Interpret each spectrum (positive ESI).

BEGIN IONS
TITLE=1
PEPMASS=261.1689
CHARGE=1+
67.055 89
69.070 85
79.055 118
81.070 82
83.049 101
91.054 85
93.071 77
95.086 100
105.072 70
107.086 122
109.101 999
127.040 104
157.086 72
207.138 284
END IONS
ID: Likely formula C13H24O5 ([M+H]+, ion C13H25O5+). RT 5.0 min.
Assigned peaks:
m/z 207.138 C13H19O2+ (3 H2O lost)
m/z 157.086 C8H13O3+
m/z 127.040 C6H7O3+
m/z 109.101 C8H13+
m/z 107.086 C8H11+
m/z 95.086 C7H11+
m/z 93.071 C7H9+
m/z 91.054 C7H7+
m/z 83.049 C5H7O+
m/z 81.070 C6H9+
m/z 79.055 C6H7+
m/z 69.070 C5H9+
m/z 67.055 C5H7+

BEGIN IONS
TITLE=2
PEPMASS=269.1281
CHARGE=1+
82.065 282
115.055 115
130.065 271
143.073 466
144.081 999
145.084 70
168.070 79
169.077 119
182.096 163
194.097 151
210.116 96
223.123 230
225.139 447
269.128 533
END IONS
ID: Likely formula C16H16N2O2 ([M+H]+, ion C16H17N2O2+). RT 5.0 min.
Assigned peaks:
m/z 269.128 precursor
m/z 225.139 C15H17N2+ (CO2 lost)
m/z 223.123 C15H15N2+ (CH2O2 lost)
m/z 194.097 C14H12N+ (C2H5NO2 lost)
m/z 182.096 C13H12N+ (C3H5NO2 lost)
m/z 169.077 C11H9N2+
m/z 144.081 C10H10N+
m/z 130.065 C9H8N+
m/z 115.055 C9H7+
m/z 82.065 C5H8N+

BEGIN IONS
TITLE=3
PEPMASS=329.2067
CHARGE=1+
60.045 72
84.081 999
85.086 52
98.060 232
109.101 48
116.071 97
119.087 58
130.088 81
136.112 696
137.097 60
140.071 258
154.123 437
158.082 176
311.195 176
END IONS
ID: Likely formula C16H28N2O5 ([M+H]+, ion C16H29N2O5+). RT 5.0 min.
Assigned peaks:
m/z 311.195 C16H27N2O4+ (H2O lost)
m/z 158.082 C7H12NO3+
m/z 154.123 C9H16NO+
m/z 140.071 C7H10NO2+
m/z 137.097 C9H13O+
m/z 136.112 C9H14N+
m/z 130.088 C6H12NO2+
m/z 116.071 C5H10NO2+
m/z 109.101 C8H13+
m/z 98.060 C5H8NO+
m/z 84.081 C5H10N+
m/z 60.045 C2H6NO+

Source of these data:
Organism or sample type: Streptomyces coelicolor
Acquired on: ESI-qQTOF Impact II
Extract: ethyl acetate crude extract
Medium: A1 medium
Genotype: heterologous expression of epn/tmc cluster
Method: positive mode LC-MS/MS
Strain: M1146-epn/tmc
Project: Streptomyces sp. BRA-346 HeterologousExpression
Tags: Marine Bacteria, Heterologous Expression, Epoxyketone peptides, Proteasome inhibitors, Metabolomics, NP3_MS_Workflow
